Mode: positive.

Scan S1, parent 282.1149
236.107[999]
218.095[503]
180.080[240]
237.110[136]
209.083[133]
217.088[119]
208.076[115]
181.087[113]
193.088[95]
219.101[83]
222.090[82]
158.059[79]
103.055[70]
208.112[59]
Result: indoprofen, CC(C(=O)O)c1ccc(N2Cc3ccccc3C2=O)cc1 or a close isomer (C17H15NO3, [M+H]+). (p = 1.00). Retention 262 s.
Possible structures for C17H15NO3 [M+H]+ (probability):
  indoprofen, CC(C(=O)O)c1ccc(N2Cc3ccccc3C2=O)cc1, p=0.42
  CC(C(=O)O)C1=C2CC=CC=C2NC(=O)c2ccccc21, p=0.04
  something else, p=0.54
Peak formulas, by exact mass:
  103.055 C8H7+ (C9H9NO3 lost)
  158.059 C10H8NO+ (C7H8O2 lost)
  180.080 C13H10N+ (C4H6O3 lost)
  208.076 C14H10NO+ (C3H6O2 lost)
  208.112 C15H14N+ (C2H2O3 lost)
  218.095 C16H12N+ (CH2O2 + H2O lost)
  222.090 C15H12NO+ (C2H4O2 lost)
  236.107 C16H14NO+ (CH2O2 lost)

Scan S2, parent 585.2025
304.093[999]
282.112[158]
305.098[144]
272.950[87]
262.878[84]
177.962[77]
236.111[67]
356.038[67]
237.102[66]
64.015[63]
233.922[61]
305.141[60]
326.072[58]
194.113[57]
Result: indoprofen, CC(C(=O)O)c1ccc(N2Cc3ccccc3C2=O)cc1 or a close isomer (C17H15NO3, [2M+Na]+). This ion alone may not settle the call. (p = 0.93). Retention 264 s.
Peak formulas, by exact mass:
  64.015 C2H3NNa+
  194.113 C9H17NNaO2+
  236.111 C9H18NO6+
  237.102 C15H13N2O+

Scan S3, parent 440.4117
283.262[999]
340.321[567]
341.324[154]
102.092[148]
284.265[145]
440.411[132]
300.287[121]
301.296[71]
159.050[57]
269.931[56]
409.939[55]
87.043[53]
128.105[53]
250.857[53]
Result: C27H54NO3+; most likely C27H53NO3 as [M+H]+. No structure assigned. (p = 0.91). Retention 358 s.
Possible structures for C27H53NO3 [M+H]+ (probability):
  CCCCCCCCCCCCCCCC(=O)OCCN1C(C)(C)CC(O)CC1(C)C (in silico), p=0.21
  something else, p=0.79
Peak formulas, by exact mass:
  87.043 C4H7O2+
  102.092 C5H12NO+
  283.262 C18H35O2+ (C9H19NO lost)
  300.287 C18H38NO2+ (C9H16O lost)
  340.321 C21H42NO2+ (C6H12O lost)
  440.411 C27H54NO3+ precursor

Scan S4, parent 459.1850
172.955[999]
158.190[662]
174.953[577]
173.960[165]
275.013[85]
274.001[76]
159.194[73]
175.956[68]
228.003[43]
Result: C22H32Cl2N2O4, seen as [M+H]+; assigned to Lorglumide, CCCCCN(CCCCC)C(=O)C(CCC(=O)O)NC(=O)c1ccc(Cl)c(Cl)c1. (p = 0.98). Retention 366 s.
Possible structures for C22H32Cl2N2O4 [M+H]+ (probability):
  Lorglumide, CCCCCN(CCCCC)C(=O)C(CCC(=O)O)NC(=O)c1ccc(Cl)c(Cl)c1, p=0.98
  something else, p=0.02
Peak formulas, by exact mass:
  158.190 C10H24N+ from *N(CCCCC)CCCCC
  172.955 C7H3Cl2O+ from *C(=O)c1ccc(Cl)c(Cl)c1
  174.953 C4ClN2O4+
  228.003 C9H7ClNO4+
  274.001 C11H10Cl2NO3+ from *C(CCC(=O)O)NC(=O)c1ccc(Cl)c(Cl)c1

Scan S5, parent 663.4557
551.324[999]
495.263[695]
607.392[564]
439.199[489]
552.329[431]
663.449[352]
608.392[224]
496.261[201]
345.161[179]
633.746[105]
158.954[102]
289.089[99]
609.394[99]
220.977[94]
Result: Ion formula C42H64O4P+; adduct and structure open. (p = 0.99). Retention 548 s.
Possible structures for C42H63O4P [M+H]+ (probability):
  Tris(2,4-di-tert-butylphenyl)phosphate, CC(C)(C)c1ccc(OP(=O)(Oc2ccc(C(C)(C)C)cc2C(C)(C)C)Oc2ccc(C(C)(C)C)cc2C(C)(C)C)c(C(C)(C)C)c1, p=0.42
  tris(2,6-ditert-butylphenyl) phosphate, CC(C)(C)c1cccc(C(C)(C)C)c1OP(=O)(Oc1c(C(C)(C)C)cccc1C(C)(C)C)Oc1c(C(C)(C)C)cccc1C(C)(C)C, p=0.07
  tris(2,5-ditert-butylphenyl) phosphate, CC(C)(C)c1ccc(C(C)(C)C)c(OP(=O)(Oc2cc(C(C)(C)C)ccc2C(C)(C)C)Oc2cc(C(C)(C)C)ccc2C(C)(C)C)c1, p=0.03
  something else, p=0.48
Peak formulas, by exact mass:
  439.199 C26H32O4P+
  495.263 C30H40O4P+ (C12H24 lost)
  551.324 C34H48O4P+ (C8H16 lost)
  607.392 C38H56O4P+ (C4H8 lost)
  663.449 C42H64O4P+ precursor

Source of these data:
Mass spectrometer: maXis
Extract: methanol
Dose: 10 µM
Run type: standard
Dataset: NIH Pharmacologically Active Library
MassIVE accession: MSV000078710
